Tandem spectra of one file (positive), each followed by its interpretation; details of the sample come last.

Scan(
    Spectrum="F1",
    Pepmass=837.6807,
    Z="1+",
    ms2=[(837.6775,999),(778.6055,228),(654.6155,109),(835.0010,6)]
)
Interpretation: Lipid SM 42:1;O2 (C47H95N2O6P, [M+Na]+); chains and positions are not fixed. Confidence 0.94. Retention 8.4 min.
Fragment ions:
- m/z 837.6775 C47H95N2NaO6P+ (precursor)
- m/z 778.6055 C44H86NNaO6P+ loss of C3H9N

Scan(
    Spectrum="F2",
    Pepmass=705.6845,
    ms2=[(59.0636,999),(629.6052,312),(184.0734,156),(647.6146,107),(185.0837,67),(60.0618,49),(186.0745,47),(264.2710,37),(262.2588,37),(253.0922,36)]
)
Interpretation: No confident match or formula. Retention 8.2 min.

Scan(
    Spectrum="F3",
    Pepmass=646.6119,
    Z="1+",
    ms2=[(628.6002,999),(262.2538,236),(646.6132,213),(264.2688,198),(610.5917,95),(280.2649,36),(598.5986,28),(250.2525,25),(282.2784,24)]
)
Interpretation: Ion C42H80NO3+, likely [M+H]+ of C42H79NO3; structure open. Likely class: Sphingolipids. Confidence 0.99. Retention 8.2 min.
Fragment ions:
- m/z 646.6132 C42H80NO3+ (precursor)
- m/z 628.6002 C42H78NO2+ loss of H2O
- m/z 610.5917 C42H76NO+ loss of 2 H2O
- m/z 264.2688 C18H34N+
- m/z 262.2538 C18H32N+

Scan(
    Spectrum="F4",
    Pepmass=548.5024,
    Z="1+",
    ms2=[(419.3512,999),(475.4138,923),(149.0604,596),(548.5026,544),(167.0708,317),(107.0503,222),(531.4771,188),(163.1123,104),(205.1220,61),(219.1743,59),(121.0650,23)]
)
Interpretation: Ion formula C35H66NO3+; adduct and structure open. Likely class: Fatty Acyls. Confidence 1.00. Retention 8.2 min.
Fragment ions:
- m/z 548.5026 C35H66NO3+ (precursor)
- m/z 531.4771 C35H63O3+ loss of NH3
- m/z 475.4138 C31H55O3+ loss of C4H11N
- m/z 419.3512 C27H47O3+
- m/z 219.1743 C15H23O+
- m/z 205.1220 C13H17O2+
- m/z 167.0708 C9H11O3+
- m/z 163.1123 C11H15O+
- m/z 149.0604 C9H9O2+
- m/z 107.0503 C7H7O+

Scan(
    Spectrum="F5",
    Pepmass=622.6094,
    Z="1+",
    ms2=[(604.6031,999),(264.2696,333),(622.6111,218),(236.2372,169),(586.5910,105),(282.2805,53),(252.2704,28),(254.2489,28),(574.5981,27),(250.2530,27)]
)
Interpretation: ceramide; Cer 40:1;O2; C40H79NO3; [M+H]+. Retention 8.6 min.
Fragment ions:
- m/z 622.6111 C40H80NO3+ (precursor)
- m/z 604.6031 C40H78NO2+ loss of H2O
- m/z 586.5910 C40H76NO+ loss of 2 H2O
- m/z 282.2805 C18H36NO+
- m/z 264.2696 C18H34N+
- m/z 236.2372 C16H30N+

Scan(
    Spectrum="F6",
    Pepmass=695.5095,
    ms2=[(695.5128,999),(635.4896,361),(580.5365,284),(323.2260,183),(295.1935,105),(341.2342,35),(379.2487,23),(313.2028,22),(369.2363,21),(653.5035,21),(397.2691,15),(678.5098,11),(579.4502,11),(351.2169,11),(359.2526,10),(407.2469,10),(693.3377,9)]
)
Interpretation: Not annotated. Retention 8.5 min.

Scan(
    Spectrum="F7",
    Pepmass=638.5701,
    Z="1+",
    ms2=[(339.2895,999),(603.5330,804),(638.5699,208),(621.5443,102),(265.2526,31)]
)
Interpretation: Level 3: DG 18:1_18:1 | C39H72O5 | [M+NH4]+. Retention 8.1 min.
Fragment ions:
- m/z 638.5699 C39H76NO5+ (precursor)
- m/z 621.5443 C39H73O5+ loss of NH3
- m/z 603.5330 C39H71O4+ loss of H2O + NH3
- m/z 339.2895 C21H39O3+

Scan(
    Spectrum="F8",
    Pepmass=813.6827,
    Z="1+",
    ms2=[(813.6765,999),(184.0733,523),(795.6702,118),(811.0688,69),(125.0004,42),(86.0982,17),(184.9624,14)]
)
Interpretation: sphingomyelin; SM 42:2;O2; C47H93N2O6P; [M+H]+. Only the total of carbons and double bonds is known. Retention 7.8 min.
Fragment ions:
- m/z 795.6702 C47H92N2O5P+ loss of H2O
- m/z 184.0733 C5H15NO4P+
- m/z 125.0004 C2H6O4P+

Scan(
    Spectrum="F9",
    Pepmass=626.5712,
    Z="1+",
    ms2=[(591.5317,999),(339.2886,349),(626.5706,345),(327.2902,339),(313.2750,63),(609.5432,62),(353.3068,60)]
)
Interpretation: DG 17:0_18:1, C38H72O5, [M+NH4]+; diacylglycerol by its class-specific fragments. Retention 8.3 min.
Fragment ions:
- m/z 626.5706 C38H76NO5+ (precursor)
- m/z 609.5432 C38H73O5+ loss of NH3
- m/z 353.3068 C22H41O3+
- m/z 339.2886 C21H39O3+
- m/z 327.2902 C20H39O3+
- m/z 313.2750 C19H37O3+

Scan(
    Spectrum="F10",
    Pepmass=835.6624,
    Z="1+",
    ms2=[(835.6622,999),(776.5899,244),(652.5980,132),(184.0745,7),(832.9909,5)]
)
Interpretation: Lipid SM 42:2;O2 (C47H93N2O6P, [M+Na]+); chains and positions are not fixed. Confidence 0.95. Retention 7.8 min.
Fragment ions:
- m/z 835.6622 C47H93N2NaO6P+ (precursor)
- m/z 776.5899 C44H84NNaO6P+ loss of C3H9N

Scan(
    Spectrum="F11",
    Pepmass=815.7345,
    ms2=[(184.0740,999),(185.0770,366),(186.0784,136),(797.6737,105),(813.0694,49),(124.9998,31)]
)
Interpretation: No confident match or formula. Retention 7.8 min.

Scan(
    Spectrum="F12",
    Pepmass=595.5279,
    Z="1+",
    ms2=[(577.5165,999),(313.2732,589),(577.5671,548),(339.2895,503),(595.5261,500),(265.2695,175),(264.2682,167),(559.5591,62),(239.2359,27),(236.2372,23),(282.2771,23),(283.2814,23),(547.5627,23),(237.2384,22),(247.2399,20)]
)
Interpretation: Ion C37H71O5+, likely [M+H]+ of C37H70O5; structure open. Likely class: Glycerolipids. Confidence 0.99. Retention 8.0 min.
Fragment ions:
- m/z 595.5261 C37H71O5+ (precursor)
- m/z 577.5165 C37H69O4+ loss of H2O
- m/z 339.2895 C21H39O3+
- m/z 313.2732 C19H37O3+

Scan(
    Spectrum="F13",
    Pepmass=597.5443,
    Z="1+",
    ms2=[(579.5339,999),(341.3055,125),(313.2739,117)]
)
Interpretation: Ion C37H73O5+, likely [M+H]+ of C37H72O5; structure open. Likely class: Glycerolipids. Confidence 1.00. Retention 8.5 min.
Fragment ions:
- m/z 579.5339 C37H71O4+ loss of H2O
- m/z 341.3055 C21H41O3+
- m/z 313.2739 C19H37O3+

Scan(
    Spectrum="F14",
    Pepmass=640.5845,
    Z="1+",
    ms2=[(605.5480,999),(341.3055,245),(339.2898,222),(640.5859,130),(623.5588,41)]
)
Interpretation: diacylglycerol; DG 18:0_18:1; C39H74O5; [M+NH4]+. Retention 8.5 min.
Fragment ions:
- m/z 640.5859 C39H78NO5+ (precursor)
- m/z 623.5588 C39H75O5+ loss of NH3
- m/z 605.5480 C39H73O4+ loss of H2O + NH3
- m/z 341.3055 C21H41O3+
- m/z 339.2898 C21H39O3+

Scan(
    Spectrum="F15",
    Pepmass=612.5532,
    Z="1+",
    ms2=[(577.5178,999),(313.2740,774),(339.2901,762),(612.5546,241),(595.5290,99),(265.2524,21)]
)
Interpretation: Lipid: DG 16:0_18:1 (C37H70O5, [M+NH4]+). Chain lengths come from the fragments; sn-positions and double-bond positions are open. Retention 8.0 min.
Fragment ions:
- m/z 612.5546 C37H74NO5+ (precursor)
- m/z 595.5290 C37H71O5+ loss of NH3
- m/z 577.5178 C37H69O4+ loss of H2O + NH3
- m/z 339.2901 C21H39O3+
- m/z 313.2740 C19H37O3+

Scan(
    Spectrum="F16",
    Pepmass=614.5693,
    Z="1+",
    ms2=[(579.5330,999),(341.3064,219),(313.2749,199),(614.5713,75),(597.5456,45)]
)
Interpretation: [M+NH4]+ of DG 16:0_18:0, C37H72O5 (rule-based lipid annotation). Retention 8.6 min.
Fragment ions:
- m/z 614.5713 C37H76NO5+ (precursor)
- m/z 597.5456 C37H73O5+ loss of NH3
- m/z 579.5330 C37H71O4+ loss of H2O + NH3
- m/z 341.3064 C21H41O3+
- m/z 313.2749 C19H37O3+

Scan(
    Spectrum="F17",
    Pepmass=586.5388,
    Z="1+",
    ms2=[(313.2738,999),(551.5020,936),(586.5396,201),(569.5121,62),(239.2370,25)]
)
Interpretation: diacylglycerol; DG 16:0_16:0; C35H68O5; [M+NH4]+. The spectrum gives chain length, not branching or attachment site. Retention 7.9 min.
Fragment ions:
- m/z 586.5396 C35H72NO5+ (precursor)
- m/z 569.5121 C35H69O5+ loss of NH3
- m/z 551.5020 C35H67O4+ loss of H2O + NH3
- m/z 313.2738 C19H37O3+

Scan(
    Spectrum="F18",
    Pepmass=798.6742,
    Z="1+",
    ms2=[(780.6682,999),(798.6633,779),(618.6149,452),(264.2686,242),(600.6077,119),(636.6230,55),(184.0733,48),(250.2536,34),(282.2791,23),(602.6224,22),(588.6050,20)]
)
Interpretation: Ion C47H92NO8+, likely [M+H]+ of C47H91NO8; structure open. Likely class: Sphingolipids. Confidence 1.00. Retention 8.3 min.
Fragment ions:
- m/z 780.6682 C47H90NO7+ loss of H2O
- m/z 618.6149 C45H78+•
- m/z 600.6077 C41H78NO+
- m/z 264.2686 C18H34N+

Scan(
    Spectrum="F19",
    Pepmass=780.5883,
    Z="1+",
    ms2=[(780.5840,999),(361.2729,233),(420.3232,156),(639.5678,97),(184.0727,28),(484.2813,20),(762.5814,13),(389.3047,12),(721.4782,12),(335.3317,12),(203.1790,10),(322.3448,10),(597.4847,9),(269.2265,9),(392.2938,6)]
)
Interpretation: Level 4: C45H83NO7P+. Retention 8.0 min.
Fragment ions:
- m/z 780.5840 C45H83NO7P+ (precursor)
- m/z 762.5814 C45H81NO6P+ loss of H2O
- m/z 484.2813 C25H43NO6P+
- m/z 420.3232 C22H47NO4P+
- m/z 389.3047 C25H41O3+
- m/z 361.2729 C23H37O3+
- m/z 335.3317 C23H43O+
- m/z 203.1790 C15H23+
- m/z 184.0727 C5H15NO4P+

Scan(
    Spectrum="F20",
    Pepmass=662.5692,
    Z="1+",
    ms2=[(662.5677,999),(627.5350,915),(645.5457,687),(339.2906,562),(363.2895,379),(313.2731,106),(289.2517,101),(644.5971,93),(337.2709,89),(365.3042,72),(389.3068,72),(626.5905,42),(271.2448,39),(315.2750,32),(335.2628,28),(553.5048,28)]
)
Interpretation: Level 3: DG 18:1_20:3 | C41H72O5 | [M+NH4]+. Chain lengths come from the fragments; sn-positions and double-bond positions are open. Retention 7.9 min.
Fragment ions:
- m/z 662.5677 C41H76NO5+ (precursor)
- m/z 645.5457 C41H73O5+ loss of NH3
- m/z 627.5350 C41H71O4+ loss of H2O + NH3
- m/z 389.3068 C25H41O3+
- m/z 365.3042 C23H41O3+
- m/z 363.2895 C23H39O3+
- m/z 339.2906 C21H39O3+
- m/z 313.2731 C19H37O3+
- m/z 289.2517 C20H33O+

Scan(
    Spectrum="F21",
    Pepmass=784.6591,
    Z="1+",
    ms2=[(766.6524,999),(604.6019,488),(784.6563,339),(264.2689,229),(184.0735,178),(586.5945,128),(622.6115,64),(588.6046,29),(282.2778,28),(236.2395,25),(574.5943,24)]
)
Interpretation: Ion C46H90NO8+, likely [M+H]+ of C46H89NO8; structure open. Likely class: Sphingolipids. Confidence 1.00. Retention 8.0 min.
Fragment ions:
- m/z 766.6524 C46H88NO7+ loss of H2O
- m/z 622.6115 C40H80NO3+
- m/z 604.6019 C40H78NO2+
- m/z 586.5945 C40H76NO+
- m/z 264.2689 C18H34N+
- m/z 184.0735 C9H12O4+•

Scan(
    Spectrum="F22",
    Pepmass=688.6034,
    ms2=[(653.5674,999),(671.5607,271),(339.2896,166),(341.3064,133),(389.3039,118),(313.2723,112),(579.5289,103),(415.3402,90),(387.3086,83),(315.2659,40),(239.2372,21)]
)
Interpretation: Unassigned. Retention 8.0 min.

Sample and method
Sample origin: Homo sapiens
Clinical group: bipolar disorder (type I)
Material: fasted plasma
Method: positive mode QTOF
Data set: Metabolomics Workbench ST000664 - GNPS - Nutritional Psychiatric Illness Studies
